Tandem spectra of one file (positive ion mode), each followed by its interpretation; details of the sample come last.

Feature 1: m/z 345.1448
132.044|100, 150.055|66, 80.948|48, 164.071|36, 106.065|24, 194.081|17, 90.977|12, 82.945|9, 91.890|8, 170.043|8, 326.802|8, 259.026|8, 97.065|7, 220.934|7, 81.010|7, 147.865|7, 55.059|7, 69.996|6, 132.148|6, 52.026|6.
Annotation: Composition C18H21N2O5+; not identified further. This ion alone may not settle the call. Confidence 0.95. Retention time: 3.7 min.
Peak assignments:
- 194.081: C10H12NO3+ loss of C8H9NO2
- 164.071: C9H10NO2+ loss of C9H11NO3
- 150.055: C8H8NO2+ loss of C10H13NO3
- 132.044: C8H6NO+
- 106.065: C7H8N+
- 97.065: C6H9O+

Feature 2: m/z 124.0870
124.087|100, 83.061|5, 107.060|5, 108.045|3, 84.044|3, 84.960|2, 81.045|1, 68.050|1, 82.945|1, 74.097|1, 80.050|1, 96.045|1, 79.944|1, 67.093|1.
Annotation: Composition C6H10N3+; not identified further. Confidence 1.00. Retention time: 6.8 min.
Peak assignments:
- 124.087: C6H10N3+ precursor
- 107.060: C6H7N2+ loss of NH3
- 83.061: C4H7N2+ loss of C2H3N
- 81.045: C4H5N2+ loss of C2H5N
- 80.050: C5H6N+ loss of CH4N2
- 68.050: C4H6N+ loss of C2H4N2

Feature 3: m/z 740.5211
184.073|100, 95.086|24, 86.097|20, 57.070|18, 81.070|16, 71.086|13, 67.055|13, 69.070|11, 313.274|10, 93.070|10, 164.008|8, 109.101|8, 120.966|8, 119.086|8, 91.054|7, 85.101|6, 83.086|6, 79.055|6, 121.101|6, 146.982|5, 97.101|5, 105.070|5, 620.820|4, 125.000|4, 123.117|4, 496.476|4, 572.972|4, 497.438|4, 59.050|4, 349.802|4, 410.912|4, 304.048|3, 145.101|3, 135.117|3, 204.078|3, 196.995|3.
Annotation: Composition C39H76NNaO8P+; not identified further. This ion alone may not settle the call. Confidence 0.95. Retention time: 6.8 min.
Peak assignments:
- 313.274: C19H37O3+
- 164.008: C2H8NNaO4P+
- 146.982: C2H5NaO4P+
- 121.101: C9H13+
- 119.086: C9H11+
- 109.101: C8H13+
- 105.070: C8H9+
- 97.101: C7H13+
- 95.086: C7H11+
- 93.070: C7H9+
- 91.054: C7H7+
- 86.097: C5H12N+
- 85.101: C6H13+
- 83.086: C6H11+
- 81.070: C6H9+
- 79.055: C6H7+
- 71.086: C5H11+
- 69.070: C5H9+
- 67.055: C5H7+
- 57.070: C4H9+

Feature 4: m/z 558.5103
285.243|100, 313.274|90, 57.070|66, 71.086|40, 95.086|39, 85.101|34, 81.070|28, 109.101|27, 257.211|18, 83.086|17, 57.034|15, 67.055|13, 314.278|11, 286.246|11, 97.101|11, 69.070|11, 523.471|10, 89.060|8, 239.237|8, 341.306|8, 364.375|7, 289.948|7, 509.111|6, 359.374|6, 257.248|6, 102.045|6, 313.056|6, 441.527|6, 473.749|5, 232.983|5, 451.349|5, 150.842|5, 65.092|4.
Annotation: Level 3: DG 14:0_16:0 | C33H64O5 | [M+NH4]+. Retention time: 7.6 min.
Peak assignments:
- 523.471: C33H63O4+ loss of H2O + NH3
- 341.306: C21H41O3+
- 313.274: C19H37O3+
- 285.243: C17H33O3+
- 257.248: C16H33O2+
- 257.211: C15H29O3+
- 239.237: C16H31O+
- 109.101: C8H13+
- 97.101: C7H13+
- 95.086: C7H11+
- 85.101: C6H13+
- 83.086: C6H11+
- 81.070: C6H9+
- 71.086: C5H11+
- 69.070: C5H9+
- 67.055: C5H7+
- 57.070: C4H9+
- 57.034: C3H5O+

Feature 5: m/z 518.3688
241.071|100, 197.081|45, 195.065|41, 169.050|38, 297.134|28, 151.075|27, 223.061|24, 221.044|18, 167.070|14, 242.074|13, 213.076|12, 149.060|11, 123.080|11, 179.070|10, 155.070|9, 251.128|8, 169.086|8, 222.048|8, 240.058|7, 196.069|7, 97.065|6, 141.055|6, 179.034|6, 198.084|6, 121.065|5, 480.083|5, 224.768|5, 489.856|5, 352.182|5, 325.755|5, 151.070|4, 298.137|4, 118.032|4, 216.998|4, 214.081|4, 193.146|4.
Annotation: Ion C27H52NO8+, likely [M+NH4]+ of C27H48O8; structure open. Confidence 0.91. Retention time: 6.8 min.
Peak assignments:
- 251.128: C14H19O4+
- 241.071: C11H13O6+
- 223.061: C11H11O5+
- 221.044: C11H9O5+
- 213.076: C10H13O5+
- 197.081: C10H13O4+
- 195.065: C10H11O4+
- 179.070: C10H11O3+
- 179.034: C9H7O4+
- 169.086: C9H13O3+
- 169.050: C8H9O4+
- 167.070: C9H11O3+
- 155.070: C8H11O3+
- 151.075: C9H11O2+
- 149.060: C9H9O2+
- 141.055: C7H9O3+
- 123.080: C8H11O+
- 121.065: C8H9O+
- 97.065: C6H9O+

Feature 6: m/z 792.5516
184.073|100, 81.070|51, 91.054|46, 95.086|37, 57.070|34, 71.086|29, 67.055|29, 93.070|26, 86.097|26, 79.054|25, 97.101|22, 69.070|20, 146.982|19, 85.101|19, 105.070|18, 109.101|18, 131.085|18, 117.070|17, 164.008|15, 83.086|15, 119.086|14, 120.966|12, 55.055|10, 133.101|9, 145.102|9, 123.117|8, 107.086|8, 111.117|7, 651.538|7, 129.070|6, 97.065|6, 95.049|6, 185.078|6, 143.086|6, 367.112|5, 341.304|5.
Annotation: Composition C45H79NO8P+; not identified further. Confidence 0.99. Retention time: 6.9 min.
Peak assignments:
- 184.073: C5H15NO4P+
- 145.102: C11H13+
- 143.086: C11H11+
- 133.101: C10H13+
- 131.085: C10H11+
- 129.070: C10H9+
- 123.117: C9H15+
- 119.086: C9H11+
- 117.070: C9H9+
- 111.117: C8H15+
- 109.101: C8H13+
- 107.086: C8H11+
- 105.070: C8H9+
- 97.101: C7H13+
- 97.065: C6H9O+
- 95.086: C7H11+
- 95.049: C6H7O+
- 93.070: C7H9+
- 91.054: C7H7+
- 86.097: C5H12N+
- 85.101: C6H13+
- 83.086: C6H11+
- 81.070: C6H9+
- 79.054: C6H7+
- 71.086: C5H11+
- 69.070: C5H9+
- 67.055: C5H7+
- 57.070: C4H9+
- 55.055: C4H7+

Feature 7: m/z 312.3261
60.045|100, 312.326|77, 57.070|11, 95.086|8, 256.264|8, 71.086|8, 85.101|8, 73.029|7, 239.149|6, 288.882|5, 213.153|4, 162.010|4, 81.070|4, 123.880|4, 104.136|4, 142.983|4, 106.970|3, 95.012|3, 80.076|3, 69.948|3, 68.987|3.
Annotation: Ion C20H42NO+, likely [M+H]+ of C20H41NO; structure open. Confidence 0.93. Retention time: 7.0 min.
Peak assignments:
- 312.326: C20H42NO+ precursor
- 256.264: C16H34NO+ loss of C4H8
- 95.086: C7H11+
- 85.101: C6H13+
- 71.086: C5H11+
- 60.045: C2H6NO+
- 57.070: C4H9+
Ranked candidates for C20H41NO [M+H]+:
- N-octadecylacetamide, CCCCCCCCCCCCCCCCCCNC(C)=O 19%
- N-octadecan-2-ylacetamide, CCCCCCCCCCCCCCCCC(C)NC(C)=O 4%
- something else 77%

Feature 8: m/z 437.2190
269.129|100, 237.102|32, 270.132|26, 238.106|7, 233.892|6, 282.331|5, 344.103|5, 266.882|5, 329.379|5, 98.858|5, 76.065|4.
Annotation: Composition C24H29N4O4+; not identified further. Confidence 0.98. Retention time: 3.9 min.
Peak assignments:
- 269.129: C16H17N2O2+ loss of C8H12N2O2
- 237.102: C15H13N2O+

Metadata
Organism: Homo sapiens
Mass spectrometer: Q Exactive
Sample metadata: material: human milk
Keywords: Human milk, Breastmilk
